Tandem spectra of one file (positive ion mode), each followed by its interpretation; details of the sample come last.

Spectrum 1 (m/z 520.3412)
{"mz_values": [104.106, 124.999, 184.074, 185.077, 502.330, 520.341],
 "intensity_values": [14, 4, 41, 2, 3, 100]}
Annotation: lysophosphatidylcholine; LPC 18:2; C26H50NO7P; [M+H]+. Retention time: 438 s.
Peaks:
  104.106 C5H14NO+
  124.999 C2H6O4P+
  184.074 C5H15NO4P+
  502.330 C26H49NO6P+ (loss of H2O)
  520.341 precursor

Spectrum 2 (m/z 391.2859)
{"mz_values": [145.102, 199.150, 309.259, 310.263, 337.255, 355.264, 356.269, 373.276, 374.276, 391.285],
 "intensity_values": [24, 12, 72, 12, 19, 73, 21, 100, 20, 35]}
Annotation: Level 3: C24H38O4 | [M+H]+ | 12-Ketolithocholic acid or isomer | CC(CCC(=O)O)C1CCC2C3CCC4CC(O)CCC4(C)C3CC(=O)C12C. (Lipids and lipid-like molecules / Steroids and steroid derivatives). Retention time: 375 s.
Peaks:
  145.102 C11H13+
  309.259 C23H33+ (loss of CH6O4)
  355.264 C24H35O2+ (loss of 2 H2O)
  373.276 C24H37O3+ (loss of H2O)
  391.285 precursor

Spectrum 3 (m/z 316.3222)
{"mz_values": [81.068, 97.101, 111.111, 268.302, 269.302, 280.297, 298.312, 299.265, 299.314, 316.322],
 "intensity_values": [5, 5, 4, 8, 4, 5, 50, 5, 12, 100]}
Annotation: Composition C19H42NO2+; not identified further. Retention time: 448 s.
Peaks:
  97.101 C7H13+
  298.312 C19H40NO+ (loss of H2O)
  316.322 precursor

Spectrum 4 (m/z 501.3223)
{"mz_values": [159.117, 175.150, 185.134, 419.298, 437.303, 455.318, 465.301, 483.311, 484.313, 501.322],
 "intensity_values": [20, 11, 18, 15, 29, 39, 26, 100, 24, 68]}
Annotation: Composition C30H45O6+; not identified further. Retention time: 372 s.
Peaks:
  159.117 C12H15+
  437.303 C29H41O3+ (loss of CH2O2 + H2O)
  455.318 C29H43O4+ (loss of CH2O2)
  465.301 C30H41O4+ (loss of 2 H2O)
  483.311 C30H43O5+ (loss of H2O)
  501.322 precursor

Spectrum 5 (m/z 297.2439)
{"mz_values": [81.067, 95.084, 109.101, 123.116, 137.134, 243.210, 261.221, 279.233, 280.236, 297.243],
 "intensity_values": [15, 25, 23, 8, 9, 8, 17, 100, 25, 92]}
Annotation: Composition C18H33O3+; not identified further. Retention time: 368 s.
Peaks:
  109.101 C8H13+
  123.116 C9H15+
  261.221 C18H29O+ (loss of 2 H2O)
  279.233 C18H31O2+ (loss of H2O)
  297.243 precursor

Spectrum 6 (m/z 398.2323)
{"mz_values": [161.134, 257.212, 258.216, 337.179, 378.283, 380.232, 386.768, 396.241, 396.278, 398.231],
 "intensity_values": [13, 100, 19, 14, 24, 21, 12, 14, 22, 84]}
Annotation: lysophosphatidylethanolamine; LPE 12:0; C17H36NO7P; [M+H]+. Retention time: 348 s.
Peaks:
  257.212 C15H29O3+
  337.179 C15H30O6P+ (loss of C2H7NO)
  398.231 precursor

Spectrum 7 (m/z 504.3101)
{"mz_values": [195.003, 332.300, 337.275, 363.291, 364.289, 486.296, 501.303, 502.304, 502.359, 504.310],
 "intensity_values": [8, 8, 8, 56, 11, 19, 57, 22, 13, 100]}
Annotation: Fragments are those of a lysophosphatidylethanolamine. Mass fits LPE 20:3, C25H46NO7P, as [M+H]+. The chain is known only by its carbons and double bonds. Retention time: 455 s.
Peaks:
  337.275 C21H37O3+
  363.291 C23H39O3+
  486.296 C25H45NO6P+ (loss of H2O)
  504.310 precursor

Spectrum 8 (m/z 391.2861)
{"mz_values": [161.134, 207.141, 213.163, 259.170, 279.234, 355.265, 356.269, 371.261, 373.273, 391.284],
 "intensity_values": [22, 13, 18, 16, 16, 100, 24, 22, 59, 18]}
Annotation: Composition C24H39O4+; not identified further. Retention time: 342 s.
Peaks:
  161.134 C12H17+
  259.170 C17H23O2+
  355.265 C24H35O2+ (loss of 2 H2O)
  373.273 C24H37O3+ (loss of H2O)

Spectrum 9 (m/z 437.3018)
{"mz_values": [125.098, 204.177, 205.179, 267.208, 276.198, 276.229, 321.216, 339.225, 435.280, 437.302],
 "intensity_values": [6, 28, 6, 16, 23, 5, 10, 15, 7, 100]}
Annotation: No annotation. Retention time: 341 s.

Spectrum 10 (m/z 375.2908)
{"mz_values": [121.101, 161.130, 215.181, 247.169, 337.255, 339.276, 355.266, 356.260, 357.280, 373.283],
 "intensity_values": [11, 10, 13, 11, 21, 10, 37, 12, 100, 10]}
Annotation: Composition C24H39O3+; not identified further. Class: Steroids and steroid derivatives. Retention time: 415 s.
Peaks:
  121.101 C9H13+
  247.169 C16H23O2+
  357.280 C24H37O2+ (loss of H2O)

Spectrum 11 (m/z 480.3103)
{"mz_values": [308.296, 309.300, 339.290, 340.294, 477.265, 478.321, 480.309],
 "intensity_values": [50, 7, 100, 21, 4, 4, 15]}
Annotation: Level 3: LPE 18:1 | C23H46NO7P | [M+H]+. Retention time: 455 s.
Peaks:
  308.296 C20H38NO+
  339.290 C21H39O3+
  480.309 precursor

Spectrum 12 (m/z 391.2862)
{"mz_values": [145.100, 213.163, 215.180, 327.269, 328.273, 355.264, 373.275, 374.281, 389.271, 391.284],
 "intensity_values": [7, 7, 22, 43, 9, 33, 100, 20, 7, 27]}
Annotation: Composition C24H39O4+; not identified further. Class: Steroids and steroid derivatives. Retention time: 352 s.
Peaks:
  213.163 C16H21+
  215.180 C16H23+
  327.269 C23H35O+ (loss of CH2O2 + H2O)
  355.264 C24H35O2+ (loss of 2 H2O)
  373.275 C24H37O3+ (loss of H2O)
  391.284 precursor

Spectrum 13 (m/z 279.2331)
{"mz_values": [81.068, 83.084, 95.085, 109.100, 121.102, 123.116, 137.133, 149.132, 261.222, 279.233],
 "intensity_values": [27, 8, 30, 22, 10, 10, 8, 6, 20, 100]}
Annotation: Composition C18H31O2+; not identified further. Retention time: 371 s.
Peaks:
  95.085 C7H11+
  121.102 C9H13+
  123.116 C9H15+
  137.133 C10H17+
  149.132 C11H17+
  261.222 C18H29O+ (loss of H2O)
  279.233 precursor

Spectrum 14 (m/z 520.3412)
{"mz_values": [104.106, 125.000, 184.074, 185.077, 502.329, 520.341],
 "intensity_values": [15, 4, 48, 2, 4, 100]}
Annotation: Fragments are those of a lysophosphatidylcholine. Mass fits LPC 18:2, C26H50NO7P, as [M+H]+. Retention time: 439 s.
Peaks:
  104.106 C5H14NO+
  125.000 C2H6O4P+
  184.074 C5H15NO4P+
  502.329 C26H49NO6P+ (loss of H2O)
  520.341 precursor

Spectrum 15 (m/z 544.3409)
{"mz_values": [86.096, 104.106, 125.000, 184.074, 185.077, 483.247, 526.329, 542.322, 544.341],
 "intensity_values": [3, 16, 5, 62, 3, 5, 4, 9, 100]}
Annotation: LPC 20:4, C28H50NO7P, [M+H]+; lysophosphatidylcholine by its class-specific fragments. Double-bond position and branching are not determined. Retention time: 440 s.
Peaks:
  86.096 C5H12N+
  104.106 C5H14NO+
  125.000 C2H6O4P+
  184.074 C5H15NO4P+
  526.329 C28H49NO6P+ (loss of H2O)
  544.341 precursor

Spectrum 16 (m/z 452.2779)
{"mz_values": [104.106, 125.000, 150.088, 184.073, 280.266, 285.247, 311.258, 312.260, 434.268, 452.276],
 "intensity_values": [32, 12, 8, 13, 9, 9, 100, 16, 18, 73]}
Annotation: Composition C21H43NO7P+; not identified further. Class: Glycerophospholipids. Retention time: 415 s.
Peaks:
  125.000 C2H6O4P+
  184.073 C5H15NO4P+
  311.258 C19H35O3+
  434.268 C21H41NO6P+ (loss of H2O)
  452.276 precursor

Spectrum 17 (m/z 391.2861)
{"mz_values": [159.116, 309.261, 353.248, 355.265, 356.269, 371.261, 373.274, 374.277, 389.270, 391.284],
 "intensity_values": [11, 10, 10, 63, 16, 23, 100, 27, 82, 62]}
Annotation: Composition C24H39O4+; not identified further. Class: Steroids and steroid derivatives. Retention time: 361 s.
Peaks:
  159.116 C12H15+
  355.265 C24H35O2+ (loss of 2 H2O)
  373.274 C24H37O3+ (loss of H2O)
  391.284 precursor

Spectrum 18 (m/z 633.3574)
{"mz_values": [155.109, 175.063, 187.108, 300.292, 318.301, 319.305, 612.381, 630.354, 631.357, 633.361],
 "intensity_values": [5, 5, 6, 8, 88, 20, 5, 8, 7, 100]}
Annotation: No annotation. Retention time: 401 s.

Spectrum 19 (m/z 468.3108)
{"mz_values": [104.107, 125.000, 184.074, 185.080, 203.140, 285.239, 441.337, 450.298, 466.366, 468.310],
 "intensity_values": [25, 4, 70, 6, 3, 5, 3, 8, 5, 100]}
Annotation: [M+H]+ of LPC 14:0, C22H46NO7P (rule-based lipid annotation). Retention time: 401 s.
Peaks:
  104.107 C5H14NO+
  125.000 C2H6O4P+
  184.074 C5H15NO4P+
  450.298 C22H45NO6P+ (loss of H2O)
  468.310 precursor

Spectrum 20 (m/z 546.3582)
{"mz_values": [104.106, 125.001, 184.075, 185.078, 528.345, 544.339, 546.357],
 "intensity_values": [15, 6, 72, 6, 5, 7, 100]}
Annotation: Fragments are those of a lysophosphatidylcholine. Mass fits LPC 20:3, C28H52NO7P, as [M+H]+. Retention time: 458 s.
Peaks:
  104.106 C5H14NO+
  125.001 C2H6O4P+
  528.345 C28H51NO6P+ (loss of H2O)
  546.357 precursor

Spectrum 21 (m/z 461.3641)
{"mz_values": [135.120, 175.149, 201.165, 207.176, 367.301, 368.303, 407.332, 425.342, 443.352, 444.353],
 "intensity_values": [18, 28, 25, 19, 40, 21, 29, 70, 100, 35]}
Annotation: Composition C29H49O4+; not identified further. Retention time: 403 s.
Peaks:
  175.149 C13H19+
  201.165 C15H21+
  367.301 C26H39O+ (loss of C3H10O3)
  407.332 C29H43O+ (loss of 3 H2O)
  425.342 C29H45O2+ (loss of 2 H2O)
  443.352 C29H47O3+ (loss of H2O)

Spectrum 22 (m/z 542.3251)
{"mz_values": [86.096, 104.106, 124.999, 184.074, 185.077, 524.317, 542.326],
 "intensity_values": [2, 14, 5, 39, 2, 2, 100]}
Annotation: LPC 20:5, C28H48NO7P, [M+H]+; lysophosphatidylcholine by its class-specific fragments. Retention time: 413 s.
Peaks:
  86.096 C5H12N+
  124.999 C2H6O4P+
  184.074 C5H15NO4P+
  542.326 precursor

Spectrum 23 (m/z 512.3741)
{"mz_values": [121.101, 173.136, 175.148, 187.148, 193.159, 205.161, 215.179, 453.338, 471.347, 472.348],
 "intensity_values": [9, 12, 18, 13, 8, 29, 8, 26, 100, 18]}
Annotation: Composition C32H50NO4+; not identified further. Another ion of the same compound would help confirm this. Retention time: 383 s.
Peaks:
  121.101 C9H13+
  175.148 C13H19+
  187.148 C14H19+
  193.159 C13H21O+
  215.179 C16H23+
  453.338 C30H45O3+ (loss of C2H5NO)
  471.347 C30H47O4+ (loss of C2H3N)

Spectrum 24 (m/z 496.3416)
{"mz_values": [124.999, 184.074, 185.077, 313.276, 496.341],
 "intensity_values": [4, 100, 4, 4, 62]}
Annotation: Composition C24H51NO7P+; not identified further. Class: Glycerophospholipids. Retention time: 444 s.
Peaks:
  124.999 C2H6O4P+
  184.074 C5H15NO4P+
  496.341 precursor

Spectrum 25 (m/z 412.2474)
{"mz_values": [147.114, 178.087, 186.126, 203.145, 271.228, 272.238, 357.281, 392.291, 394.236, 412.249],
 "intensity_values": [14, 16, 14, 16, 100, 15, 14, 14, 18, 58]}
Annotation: Fragments are those of a lysophosphatidylethanolamine. Mass fits LPE 13:0, C18H38NO7P, as [M+H]+. Retention time: 365 s.
Peaks:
  178.087 C10H12NO2+
  271.228 C16H31O3+
  394.236 C18H37NO6P+ (loss of H2O)
  412.249 precursor

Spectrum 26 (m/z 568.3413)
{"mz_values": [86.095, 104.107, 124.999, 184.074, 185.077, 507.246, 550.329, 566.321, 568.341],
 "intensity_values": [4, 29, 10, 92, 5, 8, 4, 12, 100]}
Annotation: lysophosphatidylcholine; LPC 22:6; C30H50NO7P; [M+H]+. Retention time: 439 s.
Peaks:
  104.107 C5H14NO+
  124.999 C2H6O4P+
  184.074 C5H15NO4P+
  550.329 C30H49NO6P+ (loss of H2O)
  568.341 precursor

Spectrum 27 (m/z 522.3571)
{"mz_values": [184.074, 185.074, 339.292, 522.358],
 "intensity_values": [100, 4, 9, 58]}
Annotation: Composition C26H53NO7P+; not identified further. Class: Glycerophospholipids. Retention time: 461 s.
Peaks:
  184.074 C5H15NO4P+
  522.358 precursor

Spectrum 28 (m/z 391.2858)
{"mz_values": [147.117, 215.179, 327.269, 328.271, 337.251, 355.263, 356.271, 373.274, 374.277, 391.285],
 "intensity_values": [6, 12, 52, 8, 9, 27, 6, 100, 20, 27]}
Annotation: Level 3: C24H38O4 | [M+H]+ | 12-Ketolithocholic acid or isomer | CC(CCC(=O)O)C1CCC2C3CCC4CC(O)CCC4(C)C3CC(=O)C12C Ambiguous: 3a,7k-chenodeoxy-cholic-acid (CC(CCC(=O)O)C1CCC2C3C(=O)CC4CC(O)CCC4(C)C3CCC12C) fits too. (Steroids and steroid derivatives). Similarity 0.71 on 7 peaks. Retention time: 350 s.
Peaks:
  337.251 C24H33O+ (loss of 3 H2O)
  355.263 C24H35O2+ (loss of 2 H2O)
  373.274 C24H37O3+ (loss of H2O)
  391.285 precursor

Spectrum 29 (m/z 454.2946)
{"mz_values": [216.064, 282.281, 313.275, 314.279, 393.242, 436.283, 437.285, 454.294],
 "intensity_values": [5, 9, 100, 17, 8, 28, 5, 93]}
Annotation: Lipid: LPE 16:0 (C21H44NO7P, [M+H]+). Retention time: 451 s.
Peaks:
  216.064 C5H15NO6P+
  282.281 C18H36NO+
  313.275 C19H37O3+
  436.283 C21H43NO6P+ (loss of H2O)
  454.294 precursor

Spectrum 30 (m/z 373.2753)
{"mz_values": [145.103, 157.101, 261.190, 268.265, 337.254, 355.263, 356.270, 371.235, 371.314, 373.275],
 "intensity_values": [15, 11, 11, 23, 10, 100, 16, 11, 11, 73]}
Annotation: Composition C24H37O3+; not identified further. Class: Steroids and steroid derivatives. Retention time: 392 s.
Peaks:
  157.101 C12H13+
  337.254 C24H33O+ (loss of 2 H2O)
  355.263 C24H35O2+ (loss of H2O)
  356.270 C24H36O2+•
  373.275 precursor

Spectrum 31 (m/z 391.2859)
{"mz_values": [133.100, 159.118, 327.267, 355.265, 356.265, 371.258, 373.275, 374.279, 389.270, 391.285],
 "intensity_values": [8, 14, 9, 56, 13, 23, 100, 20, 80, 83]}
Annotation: Composition C24H39O4+; not identified further. Class: Steroids and steroid derivatives. Retention time: 362 s.
Peaks:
  159.118 C12H15+
  327.267 C23H35O+ (loss of CH2O2 + H2O)
  355.265 C24H35O2+ (loss of 2 H2O)
  373.275 C24H37O3+ (loss of H2O)
  391.285 precursor

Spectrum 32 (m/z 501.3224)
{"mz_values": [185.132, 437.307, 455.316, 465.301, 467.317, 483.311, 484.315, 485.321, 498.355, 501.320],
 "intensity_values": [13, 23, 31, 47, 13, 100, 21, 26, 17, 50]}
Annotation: Composition C30H45O6+; not identified further. Retention time: 375 s.
Peaks:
  185.132 C14H17+
  437.307 C29H41O3+ (loss of CH2O2 + H2O)
  455.316 C29H43O4+ (loss of CH2O2)
  465.301 C30H41O4+ (loss of 2 H2O)
  483.311 C30H43O5+ (loss of H2O)
  501.320 precursor

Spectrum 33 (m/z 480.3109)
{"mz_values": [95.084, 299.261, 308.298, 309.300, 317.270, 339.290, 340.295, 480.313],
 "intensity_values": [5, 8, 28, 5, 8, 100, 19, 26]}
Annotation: Lipid: LPE 18:1 (C23H46NO7P, [M+H]+). Retention time: 458 s.
Peaks:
  317.270 C18H37O4+
  339.290 C21H39O3+
  480.313 precursor

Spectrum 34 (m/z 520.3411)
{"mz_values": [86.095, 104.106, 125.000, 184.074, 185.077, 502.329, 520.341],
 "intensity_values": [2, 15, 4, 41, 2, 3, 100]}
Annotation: LPC 18:2, C26H50NO7P, [M+H]+; lysophosphatidylcholine by its class-specific fragments. Retention time: 437 s.
Peaks:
  125.000 C2H6O4P+
  184.074 C5H15NO4P+
  502.329 C26H49NO6P+ (loss of H2O)
  520.341 precursor

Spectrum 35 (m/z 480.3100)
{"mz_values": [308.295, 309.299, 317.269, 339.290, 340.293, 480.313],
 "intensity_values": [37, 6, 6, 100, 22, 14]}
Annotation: lysophosphatidylethanolamine; LPE 18:1; C23H46NO7P; [M+H]+. Retention time: 456 s.
Peaks:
  308.295 C20H38NO+
  317.269 C18H37O4+
  339.290 C21H39O3+
  480.313 precursor

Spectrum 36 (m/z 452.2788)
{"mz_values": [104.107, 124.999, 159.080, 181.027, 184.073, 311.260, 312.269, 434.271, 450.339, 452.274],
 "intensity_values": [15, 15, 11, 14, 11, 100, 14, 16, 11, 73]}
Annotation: Precursor ion composition C21H43NO7P+; no structure assigned. Retention time: 418 s.
Peaks:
  104.107 C5H14NO+
  124.999 C2H6O4P+
  159.080 C11H11O+
  181.027 C5H10O5P+
  184.073 C5H15NO4P+
  452.274 precursor

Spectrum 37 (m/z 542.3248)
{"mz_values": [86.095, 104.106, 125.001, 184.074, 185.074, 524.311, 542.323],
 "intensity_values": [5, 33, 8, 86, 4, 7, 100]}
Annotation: Level 3: LPC 20:5 | C28H48NO7P | [M+H]+. Retention time: 415 s.
Peaks:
  125.001 C2H6O4P+
  184.074 C5H15NO4P+
  524.311 C28H47NO6P+ (loss of H2O)
  542.323 precursor

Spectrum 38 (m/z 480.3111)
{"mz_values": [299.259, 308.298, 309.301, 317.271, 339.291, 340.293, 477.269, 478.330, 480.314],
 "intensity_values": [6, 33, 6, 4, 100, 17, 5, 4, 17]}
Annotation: Lipid: LPE 18:1 (C23H46NO7P, [M+H]+). The chain is known only by its carbons and double bonds. Retention time: 457 s.
Peaks:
  299.259 C18H35O3+
  480.314 precursor

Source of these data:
Sample origin: Mus musculus
MS platform: maXis
Preparation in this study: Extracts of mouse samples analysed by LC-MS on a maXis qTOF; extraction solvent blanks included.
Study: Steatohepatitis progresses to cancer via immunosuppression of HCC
Keywords: HCC, NAFLD, NASH
